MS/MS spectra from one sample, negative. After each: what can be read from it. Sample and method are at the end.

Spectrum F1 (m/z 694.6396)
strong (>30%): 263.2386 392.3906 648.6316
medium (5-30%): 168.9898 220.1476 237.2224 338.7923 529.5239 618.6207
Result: Composition C43H84NO5-; not identified further. Likely class: Sphingolipids. Eluted at 26.3 min. Collision energy 30.
Peaks: 220.1476 = C14H20O2-•; 237.2224 = C16H29O-; 263.2386 = C18H31O-; 392.3906 = C26H50NO-; 529.5239 = C36H67NO-•; 618.6207 = C41H80NO2- (C2H4O3 lost); 648.6316 = C42H82NO3- (CH2O2 lost)

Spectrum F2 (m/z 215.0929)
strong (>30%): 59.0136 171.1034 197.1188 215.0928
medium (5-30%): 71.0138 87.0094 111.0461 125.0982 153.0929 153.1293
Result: Composition C10H15O5-; not identified further. Eluted at 26.3 min. Collision energy 30.
Peaks: 59.0136 = C2H3O2-; 71.0138 = C3H3O2-; 87.0094 = C3H3O3-; 111.0461 = C6H7O2-; 125.0982 = C8H13O- (C2H2O4 lost); 153.0929 = C9H13O2- (CH2O3 lost); 171.1034 = C9H15O3- (CO2 lost); 215.0928 = C10H15O5- (precursor)

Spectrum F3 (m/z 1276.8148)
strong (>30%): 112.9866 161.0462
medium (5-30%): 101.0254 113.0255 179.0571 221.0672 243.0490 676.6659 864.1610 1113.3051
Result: Composition C64H119NNaO22-; not identified further. This ion alone may not settle the call. Eluted at 26.4 min. Collision energy 30.
Peaks: 101.0254 = C4H5O3-; 112.9866 = C2H2NaO4-; 113.0255 = C5H5O3-; 161.0462 = C6H9O5-; 179.0571 = C6H11O6-; 221.0672 = C8H13O7-; 243.0490 = C8H12NaO7-

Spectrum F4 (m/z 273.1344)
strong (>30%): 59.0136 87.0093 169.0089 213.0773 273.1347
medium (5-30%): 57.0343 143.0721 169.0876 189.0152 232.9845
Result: Composition C13H21O6-; not identified further. Eluted at 26.4 min. Collision energy 30.
Peaks: 57.0343 = C3H5O-; 59.0136 = C2H3O2-; 87.0093 = C3H3O3-; 143.0721 = C7H11O3-; 169.0876 = C9H13O3-; 213.0773 = C10H13O5- (C3H8O lost); 273.1347 = C13H21O6- (precursor)

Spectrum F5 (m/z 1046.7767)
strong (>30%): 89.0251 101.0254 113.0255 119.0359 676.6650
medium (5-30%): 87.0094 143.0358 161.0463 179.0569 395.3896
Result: Ion C57H108NO15-, likely [M+HCOO]- of C56H107NO13; structure open. Likely class: Sphingolipids. Eluted at 26.5 min. Collision energy 30.
Peaks: 87.0094 = C3H3O3-; 89.0251 = C3H5O3-; 101.0254 = C4H5O3-; 113.0255 = C5H5O3-; 119.0359 = C4H7O4-; 143.0358 = C6H7O4-; 161.0463 = C6H9O5-; 179.0569 = C6H11O6-; 395.3896 = C26H51O2-; 676.6650 = C44H86NO3-

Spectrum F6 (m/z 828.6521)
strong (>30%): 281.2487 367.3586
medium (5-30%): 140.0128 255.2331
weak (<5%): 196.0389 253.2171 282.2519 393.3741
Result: [M-H]- of PE 18:1_24:0, C47H92NO8P (rule-based lipid annotation). Eluted at 26.5 min. Collision energy 30.
Peaks: 140.0128 = C2H7NO4P-; 196.0389 = C5H11NO5P-; 253.2171 = C16H29O2-; 255.2331 = C16H31O2-; 281.2487 = C18H33O2-; 367.3586 = C24H47O2-

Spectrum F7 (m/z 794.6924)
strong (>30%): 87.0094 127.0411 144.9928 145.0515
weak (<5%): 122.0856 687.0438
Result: Not annotated. Eluted at 26.5 min. Collision energy 30.

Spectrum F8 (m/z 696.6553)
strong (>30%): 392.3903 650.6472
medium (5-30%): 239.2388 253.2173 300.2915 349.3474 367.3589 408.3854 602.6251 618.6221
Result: Tentative: Cer 42:0;O2 (C42H85NO3, [M+HCOO]-). Eluted at 26.8 min. Collision energy 30.
Peaks: 239.2388 = C16H31O-; 349.3474 = C24H45O-; 367.3589 = C24H47O2-; 392.3903 = C26H50NO-; 650.6472 = C42H84NO3- (CH2O2 lost)

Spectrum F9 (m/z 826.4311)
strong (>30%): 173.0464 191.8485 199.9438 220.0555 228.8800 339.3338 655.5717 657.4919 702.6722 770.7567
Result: No confident match or formula. Eluted at 26.8 min. Collision energy 30.

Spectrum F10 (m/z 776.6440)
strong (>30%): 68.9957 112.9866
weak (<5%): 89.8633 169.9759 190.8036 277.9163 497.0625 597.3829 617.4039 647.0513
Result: No confident match or formula. Eluted at 26.9 min. Collision energy 30.

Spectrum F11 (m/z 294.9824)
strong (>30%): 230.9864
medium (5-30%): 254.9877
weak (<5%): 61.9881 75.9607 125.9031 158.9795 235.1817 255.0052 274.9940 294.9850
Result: Ion C6H3F7NaO4-, likely [M-H+HCOONa]- of C5H3F7O2; structure open. This ion alone may not settle the call. Eluted at 27.3 min. Collision energy 30.
Peaks: 230.9864 = C5H2F6NaO2- (CHFO2 lost); 294.9850 = C6H3F7NaO4- (precursor)

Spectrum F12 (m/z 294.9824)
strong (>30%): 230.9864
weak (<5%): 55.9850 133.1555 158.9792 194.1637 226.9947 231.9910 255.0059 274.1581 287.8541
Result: Ion C6H3F7NaO4-, likely [M-H+HCOONa]- of C5H3F7O2; structure open. This ion alone may not settle the call. Eluted at 28.5 min. Collision energy 30.
Peaks: 226.9947 = C5H2F7O2- (CHNaO2 lost); 230.9864 = C5H2F6NaO2- (CHFO2 lost)

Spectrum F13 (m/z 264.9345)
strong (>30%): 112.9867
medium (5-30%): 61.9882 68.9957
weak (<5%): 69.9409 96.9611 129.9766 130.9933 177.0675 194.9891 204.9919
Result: Not annotated. Eluted at 30.3 min. Collision energy 30.

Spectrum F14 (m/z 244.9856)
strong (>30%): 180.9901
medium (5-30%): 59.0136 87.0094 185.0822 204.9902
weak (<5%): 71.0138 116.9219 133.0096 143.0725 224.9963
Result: Level 4: C8H7O7P | [M-H]-. Eluted at 31.0 min. Collision energy 30.
Peaks: 59.0136 = C2H3O2-; 87.0094 = C3H3O3-

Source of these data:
Species: Homo sapiens
Instrument: Thermo Q Exactive Orbitrap
Study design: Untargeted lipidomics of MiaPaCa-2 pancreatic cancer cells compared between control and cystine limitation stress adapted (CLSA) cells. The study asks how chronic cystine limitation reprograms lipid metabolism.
Material: pancreatic cancer cells
Extract: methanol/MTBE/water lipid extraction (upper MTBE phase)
Strain: MiaPaCa-2
Run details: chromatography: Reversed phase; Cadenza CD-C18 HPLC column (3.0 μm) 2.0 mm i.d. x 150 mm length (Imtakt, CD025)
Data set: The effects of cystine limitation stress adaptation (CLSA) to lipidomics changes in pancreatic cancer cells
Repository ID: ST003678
